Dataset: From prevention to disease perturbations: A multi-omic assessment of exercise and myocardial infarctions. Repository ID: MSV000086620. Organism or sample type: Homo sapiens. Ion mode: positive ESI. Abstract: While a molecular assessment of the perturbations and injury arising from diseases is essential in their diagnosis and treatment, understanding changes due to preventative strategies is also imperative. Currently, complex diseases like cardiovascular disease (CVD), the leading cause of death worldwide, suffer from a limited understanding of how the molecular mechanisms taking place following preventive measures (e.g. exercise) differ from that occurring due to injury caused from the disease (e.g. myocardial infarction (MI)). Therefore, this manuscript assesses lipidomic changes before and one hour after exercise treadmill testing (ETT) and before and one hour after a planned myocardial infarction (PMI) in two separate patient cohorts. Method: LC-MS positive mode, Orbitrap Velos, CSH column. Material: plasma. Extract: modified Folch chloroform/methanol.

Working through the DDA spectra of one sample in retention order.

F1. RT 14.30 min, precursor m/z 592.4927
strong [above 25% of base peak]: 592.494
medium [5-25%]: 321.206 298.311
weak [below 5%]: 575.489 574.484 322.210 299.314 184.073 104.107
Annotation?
Level 4: C36H65NO5 | [M+H]+.
Peaks: 592.494 = C36H66NO5+ (precursor); 574.484 = C36H64NO4+ (H2O lost); 321.206 = C19H29O4+; 298.311 = C19H40NO+; 104.107 = C5H14NO+

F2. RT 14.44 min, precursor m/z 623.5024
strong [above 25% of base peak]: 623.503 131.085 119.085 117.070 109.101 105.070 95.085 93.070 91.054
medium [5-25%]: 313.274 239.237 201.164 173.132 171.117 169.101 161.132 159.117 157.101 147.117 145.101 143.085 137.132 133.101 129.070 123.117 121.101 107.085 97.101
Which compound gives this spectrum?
Likely formula C41H68O5 ([M+H-H2O]+, ion C41H67O4+). Class: Glycerolipids.
Peaks: 623.503 = C41H67O4+ (precursor); 313.274 = C19H37O3+; 239.237 = C16H31O+; 201.164 = C15H21+; 173.132 = C13H17+; 171.117 = C13H15+; 169.101 = C13H13+; 161.132 = C12H17+; 159.117 = C12H15+; 157.101 = C12H13+; 147.117 = C11H15+; 145.101 = C11H13+; 143.085 = C11H11+; 137.132 = C10H17+; 133.101 = C10H13+; 131.085 = C10H11+; 129.070 = C10H9+; 123.117 = C9H15+; 121.101 = C9H13+; 119.085 = C9H11+; 117.070 = C9H9+; 109.101 = C8H13+; 107.085 = C8H11+; 105.070 = C8H9+; 97.101 = C7H13+; 95.085 = C7H11+; 93.070 = C7H9+; 91.054 = C7H7+

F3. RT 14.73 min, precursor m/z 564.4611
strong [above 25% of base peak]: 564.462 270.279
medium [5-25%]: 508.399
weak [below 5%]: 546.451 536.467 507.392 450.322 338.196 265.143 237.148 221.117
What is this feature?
Level 4: C34H61NO5 | [M+H]+.
Peaks: 564.462 = C34H62NO5+ (precursor); 546.451 = C34H60NO4+ (H2O lost); 536.467 = C33H62NO4+ (CO lost); 508.399 = C30H54NO5+ (C4H8 lost); 450.322 = C26H44NO5+; 270.279 = C17H36NO+; 265.143 = C15H21O4+; 237.148 = C14H21O3+; 221.117 = C13H17O3+

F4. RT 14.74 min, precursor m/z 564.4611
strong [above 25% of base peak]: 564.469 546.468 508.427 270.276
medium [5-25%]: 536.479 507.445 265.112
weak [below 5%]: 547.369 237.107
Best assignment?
Unassigned.

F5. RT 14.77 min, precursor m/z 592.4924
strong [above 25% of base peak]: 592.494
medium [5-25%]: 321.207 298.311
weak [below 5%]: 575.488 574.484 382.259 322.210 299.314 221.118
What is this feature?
Best formula C36H65NO5 as [M+H]+; not identified further.
Peaks: 592.494 = C36H66NO5+ (precursor); 574.484 = C36H64NO4+ (H2O lost); 382.259 = C21H36NO5+; 321.207 = C19H29O4+; 298.311 = C19H40NO+

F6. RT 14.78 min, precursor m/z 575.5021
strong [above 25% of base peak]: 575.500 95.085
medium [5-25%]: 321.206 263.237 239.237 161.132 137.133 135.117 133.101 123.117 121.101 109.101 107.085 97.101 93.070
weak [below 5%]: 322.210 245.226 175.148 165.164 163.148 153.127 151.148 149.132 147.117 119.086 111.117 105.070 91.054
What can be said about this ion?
The ion is C37H67O4+.
Peaks: 575.500 = C37H67O4+ (precursor); 321.206 = C19H29O4+; 263.237 = C18H31O+; 245.226 = C18H29+; 239.237 = C16H31O+; 175.148 = C13H19+; 165.164 = C12H21+; 163.148 = C12H19+; 161.132 = C12H17+; 153.127 = C10H17O+; 151.148 = C11H19+; 149.132 = C11H17+; 147.117 = C11H15+; 137.133 = C10H17+; 135.117 = C10H15+; 133.101 = C10H13+; 123.117 = C9H15+; 121.101 = C9H13+; 119.086 = C9H11+; 111.117 = C8H15+; 109.101 = C8H13+; 107.085 = C8H11+; 105.070 = C8H9+; 97.101 = C7H13+; 95.085 = C7H11+; 93.070 = C7H9+; 91.054 = C7H7+

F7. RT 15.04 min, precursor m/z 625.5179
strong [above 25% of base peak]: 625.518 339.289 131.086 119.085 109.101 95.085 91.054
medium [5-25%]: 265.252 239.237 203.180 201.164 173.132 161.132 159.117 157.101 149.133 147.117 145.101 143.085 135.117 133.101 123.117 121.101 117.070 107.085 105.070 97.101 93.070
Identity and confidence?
Likely formula C41H70O5 ([M+H-H2O]+, ion C41H69O4+). Class: Glycerolipids.
Peaks: 625.518 = C41H69O4+ (precursor); 339.289 = C21H39O3+; 265.252 = C18H33O+; 239.237 = C16H31O+; 203.180 = C15H23+; 201.164 = C15H21+; 173.132 = C13H17+; 161.132 = C12H17+; 159.117 = C12H15+; 157.101 = C12H13+; 149.133 = C11H17+; 147.117 = C11H15+; 145.101 = C11H13+; 143.085 = C11H11+; 135.117 = C10H15+; 133.101 = C10H13+; 131.086 = C10H11+; 123.117 = C9H15+; 121.101 = C9H13+; 119.085 = C9H11+; 117.070 = C9H9+; 109.101 = C8H13+; 107.085 = C8H11+; 105.070 = C8H9+; 97.101 = C7H13+; 95.085 = C7H11+; 93.070 = C7H9+; 91.054 = C7H7+

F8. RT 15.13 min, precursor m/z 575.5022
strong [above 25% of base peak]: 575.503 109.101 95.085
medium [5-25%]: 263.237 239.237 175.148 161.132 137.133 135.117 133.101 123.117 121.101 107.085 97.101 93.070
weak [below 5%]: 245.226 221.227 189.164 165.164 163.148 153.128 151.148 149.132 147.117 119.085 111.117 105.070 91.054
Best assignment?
The ion is C37H67O4+. Class: Glycerolipids.
Peaks: 575.503 = C37H67O4+ (precursor); 263.237 = C18H31O+; 245.226 = C18H29+; 239.237 = C16H31O+; 221.227 = C16H29+; 189.164 = C14H21+; 175.148 = C13H19+; 165.164 = C12H21+; 163.148 = C12H19+; 161.132 = C12H17+; 153.128 = C10H17O+; 151.148 = C11H19+; 149.132 = C11H17+; 147.117 = C11H15+; 137.133 = C10H17+; 135.117 = C10H15+; 133.101 = C10H13+; 123.117 = C9H15+; 121.101 = C9H13+; 119.085 = C9H11+; 111.117 = C8H15+; 109.101 = C8H13+; 107.085 = C8H11+; 105.070 = C8H9+; 97.101 = C7H13+; 95.085 = C7H11+; 93.070 = C7H9+; 91.054 = C7H7+

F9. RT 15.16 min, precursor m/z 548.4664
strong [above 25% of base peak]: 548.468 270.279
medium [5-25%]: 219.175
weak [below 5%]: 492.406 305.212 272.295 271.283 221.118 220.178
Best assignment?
Formula only (level 4): ion C34H62NO4+; adduct uncertain.
Peaks: 548.468 = C34H62NO4+ (precursor); 305.212 = C19H29O3+; 270.279 = C17H36NO+; 219.175 = C15H23O+

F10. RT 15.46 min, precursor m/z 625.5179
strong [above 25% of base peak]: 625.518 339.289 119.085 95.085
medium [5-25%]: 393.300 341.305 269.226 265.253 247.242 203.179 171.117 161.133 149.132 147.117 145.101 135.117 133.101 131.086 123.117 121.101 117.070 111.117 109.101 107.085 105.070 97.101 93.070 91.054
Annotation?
Likely formula C41H70O5 ([M+H-H2O]+, ion C41H69O4+). Class: Glycerolipids.
Peaks: 625.518 = C41H69O4+ (precursor); 393.300 = C24H41O4+; 341.305 = C21H41O3+; 339.289 = C21H39O3+; 269.226 = C20H29+; 265.253 = C18H33O+; 247.242 = C18H31+; 203.179 = C15H23+; 171.117 = C13H15+; 161.133 = C12H17+; 149.132 = C11H17+; 147.117 = C11H15+; 145.101 = C11H13+; 135.117 = C10H15+; 133.101 = C10H13+; 131.086 = C10H11+; 123.117 = C9H15+; 121.101 = C9H13+; 119.085 = C9H11+; 117.070 = C9H9+; 111.117 = C8H15+; 109.101 = C8H13+; 107.085 = C8H11+; 105.070 = C8H9+; 97.101 = C7H13+; 95.085 = C7H11+; 93.070 = C7H9+; 91.054 = C7H7+

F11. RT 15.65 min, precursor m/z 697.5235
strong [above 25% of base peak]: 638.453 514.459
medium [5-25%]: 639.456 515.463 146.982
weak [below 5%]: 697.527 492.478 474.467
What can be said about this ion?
Lipid SM 32:1;O2 (C37H75N2O6P, [M+Na]+); chains and positions are not fixed.
Peaks: 697.527 = C37H75N2NaO6P+ (precursor); 638.453 = C34H66NNaO6P+ (C3H9N lost); 146.982 = C2H5NaO4P+

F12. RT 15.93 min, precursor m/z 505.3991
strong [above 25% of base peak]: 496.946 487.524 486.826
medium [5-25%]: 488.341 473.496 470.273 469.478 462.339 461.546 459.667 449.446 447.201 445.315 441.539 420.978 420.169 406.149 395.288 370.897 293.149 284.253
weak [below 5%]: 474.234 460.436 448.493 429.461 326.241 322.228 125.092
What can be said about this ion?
Not annotated.

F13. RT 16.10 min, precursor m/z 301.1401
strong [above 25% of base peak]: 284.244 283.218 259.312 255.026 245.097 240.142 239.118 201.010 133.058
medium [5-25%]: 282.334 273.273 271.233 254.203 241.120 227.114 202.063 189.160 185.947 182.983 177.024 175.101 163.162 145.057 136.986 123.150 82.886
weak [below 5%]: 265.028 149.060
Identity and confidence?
No annotation.

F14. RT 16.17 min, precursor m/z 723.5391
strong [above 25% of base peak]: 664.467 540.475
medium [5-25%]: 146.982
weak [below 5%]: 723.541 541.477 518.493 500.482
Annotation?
Lipid SM 34:2;O2 (C39H77N2O6P, [M+Na]+); chains and positions are not fixed.
Peaks: 723.541 = C39H77N2NaO6P+ (precursor); 664.467 = C36H68NNaO6P+ (C3H9N lost); 146.982 = C2H5NaO4P+

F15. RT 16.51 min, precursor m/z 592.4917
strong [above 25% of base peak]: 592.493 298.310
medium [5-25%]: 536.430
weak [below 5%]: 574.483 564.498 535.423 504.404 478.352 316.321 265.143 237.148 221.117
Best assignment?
Formula only (level 4): C36H65NO5, [M+H]+.
Peaks: 592.493 = C36H66NO5+ (precursor); 574.483 = C36H64NO4+ (H2O lost); 536.430 = C32H58NO5+ (C4H8 lost); 535.423 = C32H57NO5+•; 478.352 = C28H48NO5+; 298.310 = C19H40NO+; 265.143 = C15H21O4+; 221.117 = C13H17O3+

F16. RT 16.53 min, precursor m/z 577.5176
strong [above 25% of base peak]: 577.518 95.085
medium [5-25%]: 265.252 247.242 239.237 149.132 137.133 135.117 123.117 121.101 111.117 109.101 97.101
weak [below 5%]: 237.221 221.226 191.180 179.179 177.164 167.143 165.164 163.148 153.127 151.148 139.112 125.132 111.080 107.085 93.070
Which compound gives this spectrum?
The ion is C37H69O4+.
Peaks: 577.518 = C37H69O4+ (precursor); 265.252 = C18H33O+; 247.242 = C18H31+; 239.237 = C16H31O+; 237.221 = C16H29O+; 221.226 = C16H29+; 177.164 = C13H21+; 165.164 = C12H21+; 163.148 = C12H19+; 153.127 = C10H17O+; 151.148 = C11H19+; 149.132 = C11H17+; 137.133 = C10H17+; 135.117 = C10H15+; 125.132 = C9H17+; 123.117 = C9H15+; 121.101 = C9H13+; 111.117 = C8H15+; 109.101 = C8H13+; 107.085 = C8H11+; 97.101 = C7H13+; 95.085 = C7H11+; 93.070 = C7H9+

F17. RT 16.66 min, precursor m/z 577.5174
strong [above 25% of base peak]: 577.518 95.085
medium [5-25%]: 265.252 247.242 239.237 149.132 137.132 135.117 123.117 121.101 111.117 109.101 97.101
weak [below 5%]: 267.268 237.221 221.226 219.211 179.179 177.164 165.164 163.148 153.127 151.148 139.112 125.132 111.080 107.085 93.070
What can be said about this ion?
The ion is C37H69O4+. Class: Glycerolipids.
Peaks: 577.518 = C37H69O4+ (precursor); 265.252 = C18H33O+; 247.242 = C18H31+; 239.237 = C16H31O+; 237.221 = C16H29O+; 221.226 = C16H29+; 219.211 = C16H27+; 165.164 = C12H21+; 163.148 = C12H19+; 153.127 = C10H17O+; 151.148 = C11H19+; 149.132 = C11H17+; 137.132 = C10H17+; 135.117 = C10H15+; 125.132 = C9H17+; 123.117 = C9H15+; 121.101 = C9H13+; 111.117 = C8H15+; 109.101 = C8H13+; 107.085 = C8H11+; 97.101 = C7H13+; 95.085 = C7H11+; 93.070 = C7H9+

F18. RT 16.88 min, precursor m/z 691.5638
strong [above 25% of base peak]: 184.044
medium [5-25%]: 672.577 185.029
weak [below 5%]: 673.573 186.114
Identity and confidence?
No confident match or formula.

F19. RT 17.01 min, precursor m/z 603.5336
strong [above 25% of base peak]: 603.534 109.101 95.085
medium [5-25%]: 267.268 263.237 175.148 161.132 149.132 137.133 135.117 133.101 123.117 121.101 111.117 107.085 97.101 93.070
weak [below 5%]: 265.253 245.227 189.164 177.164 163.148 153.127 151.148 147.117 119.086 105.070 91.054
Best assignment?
Likely formula C39H72O5 ([M+H-H2O]+, ion C39H71O4+). Class: Glycerolipids.
Peaks: 603.534 = C39H71O4+ (precursor); 267.268 = C18H35O+; 265.253 = C18H33O+; 263.237 = C18H31O+; 245.227 = C18H29+; 189.164 = C14H21+; 177.164 = C13H21+; 175.148 = C13H19+; 163.148 = C12H19+; 161.132 = C12H17+; 153.127 = C10H17O+; 151.148 = C11H19+; 149.132 = C11H17+; 147.117 = C11H15+; 137.133 = C10H17+; 135.117 = C10H15+; 133.101 = C10H13+; 123.117 = C9H15+; 121.101 = C9H13+; 119.086 = C9H11+; 111.117 = C8H15+; 109.101 = C8H13+; 107.085 = C8H11+; 105.070 = C8H9+; 97.101 = C7H13+; 95.085 = C7H11+; 93.070 = C7H9+; 91.054 = C7H7+

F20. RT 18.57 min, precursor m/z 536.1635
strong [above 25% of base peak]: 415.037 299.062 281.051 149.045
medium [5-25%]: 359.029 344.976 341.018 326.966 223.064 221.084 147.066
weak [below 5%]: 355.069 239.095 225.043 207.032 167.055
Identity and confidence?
Unknown.

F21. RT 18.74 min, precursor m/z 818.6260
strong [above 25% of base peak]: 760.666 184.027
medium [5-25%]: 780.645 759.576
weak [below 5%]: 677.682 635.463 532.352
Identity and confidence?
No confident match or formula.

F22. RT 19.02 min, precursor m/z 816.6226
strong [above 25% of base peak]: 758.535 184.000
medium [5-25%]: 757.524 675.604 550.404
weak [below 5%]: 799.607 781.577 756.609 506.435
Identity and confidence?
No confident match or formula.
